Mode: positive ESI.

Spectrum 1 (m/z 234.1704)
79.0539   28 "C6H7+";
83.0489   11 "C5H7O+";
91.0534   12 "C7H7+";
97.0659   15 "C6H9O+";
97.1031   19 "C7H13+";
107.0849   28 "C8H11+";
125.0604   22 "C7H9O2+";
125.0955   100 "C8H13O+";
143.0666   29;
181.1210   25 "C11H17O2+ (loss of 2 H2O + NH3)"
Best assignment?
C11H20O4, seen as [M+NH4]+; assigned to CCC(O)CC1CCC(C(C)C(=O)O)O1. Class: Oxolanes. Observed at 141 s.
Candidates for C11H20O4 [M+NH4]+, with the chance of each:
CCC(O)CC1CCC(C(C)C(=O)O)O1 (1.00)
not listed (0.00)

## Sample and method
MS platform: Maxis II HD Bruker q-TOF
Run type: standard
Material: (2R)-2-[(2R,5S)-5-[(2S)-2-hydroxybutyl]oxolan-2-yl]propanoic acid
Project: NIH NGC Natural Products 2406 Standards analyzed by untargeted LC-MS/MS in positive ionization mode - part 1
